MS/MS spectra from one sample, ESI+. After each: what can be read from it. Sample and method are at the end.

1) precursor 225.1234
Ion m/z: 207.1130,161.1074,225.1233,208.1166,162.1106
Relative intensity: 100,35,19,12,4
ann: C11H15N2O2+ (loss of H2O),C10H13N2+ (loss of CH2O2 + H2O),C11H17N2O3+ (precursor),-,-
ID: C11H17N2O3+; most likely C11H16N2O3 as [M+H]+. No structure assigned. Observed at 61 s.

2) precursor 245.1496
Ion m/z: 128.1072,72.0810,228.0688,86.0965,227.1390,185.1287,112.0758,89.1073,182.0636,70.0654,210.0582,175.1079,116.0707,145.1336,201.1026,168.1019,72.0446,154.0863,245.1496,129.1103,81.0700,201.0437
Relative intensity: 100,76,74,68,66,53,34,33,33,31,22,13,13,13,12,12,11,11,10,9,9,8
ann: C7H14NO+,C4H10N+,-,C5H12N+,C11H19N2O3+ (loss of H2O),C9H17N2O2+ (loss of C2H4O2),C6H10NO+,C4H13N2+,-,C4H8N+,-,C7H15N2O3+ (loss of C4H6O),C5H10NO2+,C7H17N2O+,-,C9H14NO2+ (loss of C2H7NO2),C3H6NO+,C8H12NO2+ (loss of C3H9NO2),C11H21N2O4+ (precursor),-,C6H9+,-
ID: C11H21N2O4+; most likely C11H20N2O4 as [M+H]+. No structure assigned. Likely class: Fatty Acyls. Observed at 61 s.
Candidates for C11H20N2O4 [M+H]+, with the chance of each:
  CC(=O)NCCCCCNC(=O)CCC(=O)O (in silico), p=0.22
  none of these, p=0.78

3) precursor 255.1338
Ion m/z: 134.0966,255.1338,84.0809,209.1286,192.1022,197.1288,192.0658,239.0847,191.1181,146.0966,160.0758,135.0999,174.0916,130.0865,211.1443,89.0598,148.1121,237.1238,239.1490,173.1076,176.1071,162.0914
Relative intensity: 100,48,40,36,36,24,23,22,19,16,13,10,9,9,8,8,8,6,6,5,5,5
ann: C9H12N+,C12H19N2O4+ (precursor),C5H10N+,C11H17N2O2+ (loss of CH2O2),C11H14NO2+ (loss of CH5NO2),C10H17N2O2+ (loss of C2H2O2),C10H10NO3+ (loss of C2H9NO),-,C11H15N2O+ (loss of CH2O2 + H2O),C10H12N+,C10H10NO+ (loss of C2H9NO3),-,C11H12NO+ (loss of CH7NO3),C6H12NO2+,C11H19N2O2+ (loss of CO2),C4H9O2+,C10H14N+,C12H17N2O3+ (loss of H2O),-,C11H13N2+ (loss of CH6O4),C11H14NO+ (loss of CH5NO3),C10H12NO+ (loss of C2H7NO3)
ID: The ion is C12H19N2O4+. Observed at 63 s.

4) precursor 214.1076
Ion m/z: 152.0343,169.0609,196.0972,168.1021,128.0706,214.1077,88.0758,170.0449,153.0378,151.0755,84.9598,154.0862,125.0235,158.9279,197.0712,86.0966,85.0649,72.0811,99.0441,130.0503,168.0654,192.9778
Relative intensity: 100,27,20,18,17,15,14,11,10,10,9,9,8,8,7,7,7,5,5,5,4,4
ann: C7H6NO3+ (loss of C3H10O),-,C10H14NO3+ (loss of H2O),C9H14NO2+ (loss of CH2O2),C6H10NO2+ (loss of C4H6O2),C10H16NO4+ (precursor),C4H10NO+,C7H8NO4+ (loss of C3H8),-,C9H11O2+ (loss of CH5NO2),-,C8H12NO2+ (loss of C2H4O2),C6H5O3+ (loss of C4H11NO),-,-,C5H12N+,C5H9O+,C4H10N+,C5H7O2+,C5H8NO3+ (loss of C5H8O),C8H10NO3+ (loss of C2H6O),-
ID: The ion is C10H16NO4+. Observed at 80 s.

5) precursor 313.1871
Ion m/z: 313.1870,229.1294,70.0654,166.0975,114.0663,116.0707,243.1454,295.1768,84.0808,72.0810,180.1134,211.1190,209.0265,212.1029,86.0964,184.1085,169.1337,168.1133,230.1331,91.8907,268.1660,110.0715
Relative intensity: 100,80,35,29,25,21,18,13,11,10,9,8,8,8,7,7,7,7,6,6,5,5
ann: C14H25N4O4+ (precursor),C9H17N4O3+ (loss of C5H8O),C4H8N+,C8H12N3O+,C4H8N3O+,C5H10NO2+,C10H19N4O3+ (loss of C4H6O),C14H23N4O3+ (loss of H2O),C5H10N+,C4H10N+,C9H14N3O+,C9H15N4O2+,-,C9H14N3O3+,C5H12N+,C8H14N3O2+,C9H17N2O+,C8H14N3O+,-,-,C13H22N3O3+ (loss of CH3NO),C5H8N3+
ID: C14H25N4O4+; most likely C14H24N4O4 as [M+H]+. No structure assigned. Likely class: Carboxylic acids and derivatives. Observed at 81 s.

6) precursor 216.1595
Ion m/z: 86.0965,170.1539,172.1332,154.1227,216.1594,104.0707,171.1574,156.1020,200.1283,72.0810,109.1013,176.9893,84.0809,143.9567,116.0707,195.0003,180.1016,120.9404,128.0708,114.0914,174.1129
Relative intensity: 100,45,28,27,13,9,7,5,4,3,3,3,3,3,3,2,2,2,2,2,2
ann: C5H12N+,C10H20NO+ (loss of CH2O2),C9H18NO2+ (loss of C2H4O),C9H16NO+ (loss of C2H6O2),C11H22NO3+ (precursor),C4H10NO2+,-,C8H14NO2+ (loss of C3H8O),C10H18NO3+ (loss of CH4),-,-,-,-,-,-,-,-,-,-,-,-
ID: C11H22NO3+; most likely C11H21NO3 as [M+H]+. No structure assigned. Likely class: Carboxylic acids and derivatives. Observed at 74 s.

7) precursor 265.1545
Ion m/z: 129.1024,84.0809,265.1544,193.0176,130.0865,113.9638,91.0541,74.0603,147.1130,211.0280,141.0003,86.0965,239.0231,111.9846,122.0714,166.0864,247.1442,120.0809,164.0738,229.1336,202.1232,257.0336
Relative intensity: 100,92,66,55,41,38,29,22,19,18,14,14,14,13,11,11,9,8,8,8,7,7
ann: C6H13N2O+,C5H10N+,C14H21N2O3+ (precursor),-,C6H12NO2+,-,C7H7+,C3H8NO+,C6H15N2O2+,-,-,C5H12N+,-,-,-,C9H12NO2+ (loss of C5H9NO),C14H19N2O2+ (loss of H2O),C8H10N+,-,C14H17N2O+ (loss of 2 H2O),C13H16NO+ (loss of CH5NO2),-
ID: C14H21N2O3+; most likely C14H20N2O3 as [M+H]+. No structure assigned. Likely class: Carboxylic acids and derivatives. Observed at 67 s.
Candidates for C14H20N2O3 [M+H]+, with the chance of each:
  6-amino-2-[(2-phenylacetyl)amino]hexanoic acid, NCCCCC(NC(=O)Cc1ccccc1)C(=O)O (in silico), p=0.12
  none of these, p=0.88

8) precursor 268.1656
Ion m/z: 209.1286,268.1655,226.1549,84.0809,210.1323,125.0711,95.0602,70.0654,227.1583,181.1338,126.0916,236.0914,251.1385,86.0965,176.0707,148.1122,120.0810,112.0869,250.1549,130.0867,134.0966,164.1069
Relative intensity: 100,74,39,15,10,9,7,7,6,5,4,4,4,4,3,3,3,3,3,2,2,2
ann: C11H17N2O2+ (loss of C2H5NO),C13H22N3O3+ (precursor),C11H20N3O2+ (loss of C2H2O),C5H10N+,-,C6H9N2O+,C5H7N2+,C4H8N+,-,C10H17N2O+ (loss of C3H5NO2),C7H12NO+,-,-,-,-,-,-,-,-,-,-,-
ID: C13H22N3O3+; most likely C13H21N3O3 as [M+H]+. No structure assigned. Likely class: Carboxylic acids and derivatives. Observed at 77 s.
Candidates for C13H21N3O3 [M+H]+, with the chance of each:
  CC(=O)NCCCCC1NC(=O)C2CCCN2C1=O (in silico), p=0.21
  none of these, p=0.79

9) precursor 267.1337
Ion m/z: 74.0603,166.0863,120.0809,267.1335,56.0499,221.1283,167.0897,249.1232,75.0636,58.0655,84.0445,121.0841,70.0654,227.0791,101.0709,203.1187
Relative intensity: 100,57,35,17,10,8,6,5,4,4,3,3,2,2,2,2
ann: C3H8NO+,C9H12NO2+,C8H10N+ phenylalanine immonium,C13H19N2O4+ (precursor),C3H6N+,C12H17N2O2+ (loss of CH2O2),-,C13H17N2O3+ (loss of H2O),-,C3H8N+,C4H6NO+,-,C4H8N+,-,C4H9N2O+,C12H15N2O+ (loss of CH2O2 + H2O)
ID: [M+H]+ of H-Thr-Phe-OH (C13H18N2O4); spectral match. CC(O)C(N)C(=O)NC(Cc1ccccc1)C(=O)O. (Organic acids and derivatives / Carboxylic acids and derivatives). Observed at 63 s.

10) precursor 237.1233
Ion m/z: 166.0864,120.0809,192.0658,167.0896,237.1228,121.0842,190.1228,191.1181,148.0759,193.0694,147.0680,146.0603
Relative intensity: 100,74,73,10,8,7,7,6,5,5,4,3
ann: C9H12NO2+ (loss of C3H5NO),C8H10N+,C10H10NO3+ (loss of C2H7N),-,C12H17N2O3+ (precursor),-,-,C11H15N2O+ (loss of CH2O2),C9H10NO+ (loss of C3H7NO2),-,-,-
ID: The ion is C12H17N2O3+. Likely class: Carboxylic acids and derivatives. Observed at 62 s.
Candidates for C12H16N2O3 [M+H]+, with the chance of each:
  Ala-phe, CC(N)C(=O)NC(Cc1ccccc1)C(=O)O, p=0.29
  2-(ethylcarbamoylamino)-3-phenylpropanoic acid, CCNC(=O)NC(Cc1ccccc1)C(=O)O, p=0.08
  beta-Ala-Phe, NCCC(=O)NC(Cc1ccccc1)C(=O)O, p=0.03
  none of these, p=0.60

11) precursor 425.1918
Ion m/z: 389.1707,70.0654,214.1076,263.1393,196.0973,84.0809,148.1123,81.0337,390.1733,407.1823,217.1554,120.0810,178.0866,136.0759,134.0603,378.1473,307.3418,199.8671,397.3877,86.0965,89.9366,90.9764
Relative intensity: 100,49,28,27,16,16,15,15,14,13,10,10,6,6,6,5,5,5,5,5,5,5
ann: C20H25N2O6+ (loss of 2 H2O),C4H8N+,C10H16NO4+,C14H19N2O3+,C10H14NO3+,C5H10N+,C10H14N+,C5H5O+,-,C20H27N2O7+ (loss of H2O),C10H21N2O3+,C8H10N+,C10H12NO2+,C8H10NO+,C8H8NO+,-,-,-,-,C5H12N+,-,-
ID: C20H29N2O8+; most likely C20H28N2O8 as [M+H]+. No structure assigned. Likely class: Carboxylic acids and derivatives. Observed at 81 s.
Candidates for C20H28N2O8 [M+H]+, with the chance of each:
  O=C(O)C(Cc1ccccc1)NC(=O)C1CCCN1CC(=O)C(O)C(O)C(O)CO (in silico), p=0.10
  O=C(O)C(Cc1ccccc1)NC(=O)C1CCCN1CC1(O)OC(CO)C(O)C1O (in silico), p=0.09
  none of these, p=0.81

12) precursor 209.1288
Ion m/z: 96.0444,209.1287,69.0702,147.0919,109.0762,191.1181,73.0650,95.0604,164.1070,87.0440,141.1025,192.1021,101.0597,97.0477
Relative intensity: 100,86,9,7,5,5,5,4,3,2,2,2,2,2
ann: C5H6NO+,C11H17N2O2+ (precursor),C5H9+,C9H11N2+ (loss of C2H6O2),C6H9N2+,C11H15N2O+ (loss of H2O),C4H9O+,C5H7N2+,-,-,-,-,-,-
ID: The ion is C11H17N2O2+. Observed at 83 s.

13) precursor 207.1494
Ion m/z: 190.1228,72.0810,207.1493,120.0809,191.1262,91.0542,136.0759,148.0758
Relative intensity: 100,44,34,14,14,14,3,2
ann: C12H16NO+ (loss of NH3),C4H10N+,C12H19N2O+ (precursor),C8H10N+ (loss of C4H9NO),-,C7H7+,-,-
ID: The ion is C12H19N2O+. Likely class: Benzene and substituted derivatives. Observed at 70 s.

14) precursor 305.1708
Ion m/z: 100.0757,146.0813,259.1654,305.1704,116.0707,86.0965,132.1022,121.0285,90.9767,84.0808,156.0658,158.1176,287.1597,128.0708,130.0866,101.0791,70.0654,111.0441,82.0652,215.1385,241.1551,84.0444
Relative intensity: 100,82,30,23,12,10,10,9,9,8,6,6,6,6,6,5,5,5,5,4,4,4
ann: C5H10NO+,C6H12NO3+,C12H23N2O4+ (loss of CH2O2),C13H25N2O6+ (precursor),C5H10NO2+,C5H12N+,C6H14NO2+,C7H5O2+,-,C5H10N+,C7H10NO3+,C8H16NO2+,C13H23N2O5+ (loss of H2O),C6H10NO2+,C6H12NO2+,-,C4H8N+,C6H7O2+,C5H8N+,-,-,-
ID: C13H25N2O6+; most likely C13H24N2O6 as [M+H]+. No structure assigned. Likely class: Carboxylic acids and derivatives. Observed at 75 s.
Candidates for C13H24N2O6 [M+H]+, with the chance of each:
  CCC(C)C(NC(=O)C(NC(C)C(=O)O)C(C)O)C(=O)O (in silico), p=0.05
  CCC(C)C(NC(=O)C(C)NC(C(=O)O)C(C)O)C(=O)O (in silico), p=0.05
  none of these, p=0.90

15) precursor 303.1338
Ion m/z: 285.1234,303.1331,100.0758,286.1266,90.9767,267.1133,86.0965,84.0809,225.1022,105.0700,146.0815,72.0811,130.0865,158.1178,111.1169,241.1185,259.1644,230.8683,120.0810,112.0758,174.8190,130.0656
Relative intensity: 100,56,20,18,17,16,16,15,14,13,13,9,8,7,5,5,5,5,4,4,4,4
ann: C16H17N2O3+ (loss of H2O),C16H19N2O4+ (precursor),C5H10NO+,-,-,C16H15N2O2+ (loss of 2 H2O),C5H12N+,C5H10N+,C14H13N2O+ (loss of C2H6O3),C8H9+,C6H12NO3+,C4H10N+,C6H12NO2+,-,C8H15+,-,-,-,C8H10N+,C6H10NO+,-,-
ID: C16H19N2O4+; most likely C16H18N2O4 as [M+H]+. No structure assigned. Observed at 78 s.

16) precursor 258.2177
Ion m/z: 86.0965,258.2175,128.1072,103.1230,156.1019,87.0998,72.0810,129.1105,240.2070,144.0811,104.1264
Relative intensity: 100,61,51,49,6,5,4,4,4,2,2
ann: C5H12N+,C13H28N3O2+ (precursor),C7H14NO+,C5H15N2+,C8H14NO2+,-,C4H10N+,-,-,-,-
ID: C13H28N3O2+; most likely C13H27N3O2 as [M+H]+. No structure assigned. Likely class: Carboxylic acids and derivatives. Observed at 74 s.
Candidates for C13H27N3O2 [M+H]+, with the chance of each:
  CC(=O)NC(CC(C)C)C(=O)NCCCCCN (in silico), p=0.10
  CCC(C)C(NC(C)=O)C(=O)NCCCCCN (in silico), p=0.08
  none of these, p=0.82

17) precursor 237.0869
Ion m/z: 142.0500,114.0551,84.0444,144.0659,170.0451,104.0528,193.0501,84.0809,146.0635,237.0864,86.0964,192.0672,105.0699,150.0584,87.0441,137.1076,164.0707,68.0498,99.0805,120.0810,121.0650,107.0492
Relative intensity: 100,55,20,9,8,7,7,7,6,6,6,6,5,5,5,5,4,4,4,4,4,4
ann: C6H8NO3+ (loss of C5H5NO),C5H8NO2+,C4H6NO+,C6H10NO3+ (loss of C5H3NO),C7H8NO4+ (loss of C4H5N),-,C10H9O4+ (loss of CH4N2),C5H10N+,-,C11H13N2O4+ (precursor),-,-,C8H9+,-,C4H7O2+,C8H13N2+ (loss of C3O4),C9H10NO2+ (loss of C2H3NO2),C4H6N+,-,-,-,-
ID: C11H13N2O4+; most likely C11H12N2O4 as [M+H]+. No structure assigned. Observed at 70 s.
Candidates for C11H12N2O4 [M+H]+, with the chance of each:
  O=C(CN1C(=O)CCC1C(=O)O)c1ccc[nH]1 (in silico), p=0.16
  none of these, p=0.84

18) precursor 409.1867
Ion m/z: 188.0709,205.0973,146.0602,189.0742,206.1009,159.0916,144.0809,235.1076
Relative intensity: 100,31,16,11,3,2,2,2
ann: C11H10NO2+,C11H13N2O2+,C9H8NO+,-,-,-,-,-
ID: The ion is C22H25N4O4+. Likely class: Indoles and derivatives. Observed at 65 s.
Candidates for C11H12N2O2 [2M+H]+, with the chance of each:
  Tryptophan, NC(Cc1c[nH]c2ccccc12)C(=O)O, p=0.30
  none of these, p=0.70

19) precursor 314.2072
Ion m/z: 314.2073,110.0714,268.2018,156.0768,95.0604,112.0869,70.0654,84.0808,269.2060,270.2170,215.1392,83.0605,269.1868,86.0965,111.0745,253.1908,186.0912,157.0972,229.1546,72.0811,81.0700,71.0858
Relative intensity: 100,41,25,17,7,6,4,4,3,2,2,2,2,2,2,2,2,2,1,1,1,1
ann: C15H28N3O4+ (precursor),C5H8N3+,C14H26N3O2+ (loss of CH2O2),C6H10N3O2+,C5H7N2+,C5H10N3+,C4H8N+,C5H10N+,-,C14H28N3O2+ (loss of CO2),-,C4H7N2+,C14H25N2O3+ (loss of CH3NO),C5H12N+,-,C14H25N2O2+ (loss of CH3NO2),-,-,-,C4H10N+,C6H9+,-
ID: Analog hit: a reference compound | CCCCCCCCC(=O)NC(Cc1c[nH]cn1)C(=O)O | [M+H]+ | delta +18.0106 | +H2O. Ion formula C15H28N3O4+. Reads as water added: a hydrated form, or a less dehydrated ion of the same compound. The scaffold is a hypothesis. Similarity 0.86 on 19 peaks. Observed at 66 s.

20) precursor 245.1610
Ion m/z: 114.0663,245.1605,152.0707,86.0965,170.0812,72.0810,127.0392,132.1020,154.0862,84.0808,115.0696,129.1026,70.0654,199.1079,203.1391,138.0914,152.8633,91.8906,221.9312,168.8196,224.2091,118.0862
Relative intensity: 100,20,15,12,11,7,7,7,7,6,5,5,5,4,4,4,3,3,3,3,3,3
ann: C4H8N3O+,C10H21N4O3+ (precursor),C8H10NO2+ (loss of C2H11N3O),C5H12N+,C8H12NO3+ (loss of C2H9N3),C4H10N+,C6H7O3+,C6H14NO2+,C8H12NO2+ (loss of C2H9N3O),C5H10N+,-,C6H13N2O+,C4H8N+,C9H15N2O3+ (loss of CH6N2),-,-,-,-,-,-,-,-
ID: C10H21N4O3+; most likely C10H20N4O3 as [M+H]+. No structure assigned. Likely class: Carboxylic acids and derivatives. Observed at 75 s.
Candidates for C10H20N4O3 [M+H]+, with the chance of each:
  CCC(C)C(NC(=O)CN(C)C(=N)N)C(=O)O, p=0.10
  CC(C)CC(NC(=O)CN(C)C(=N)N)C(=O)O, p=0.10
  none of these, p=0.80

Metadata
Organism or sample type: Homo sapiens
Acquired on: Q Exactive
Preparation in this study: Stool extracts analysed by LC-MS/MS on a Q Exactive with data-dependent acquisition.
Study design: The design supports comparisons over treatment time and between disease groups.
Material: feces
Clinical group: Crohn's disease
Time: week 3
Dataset: Untargeted Metabolomics Samples UCSD
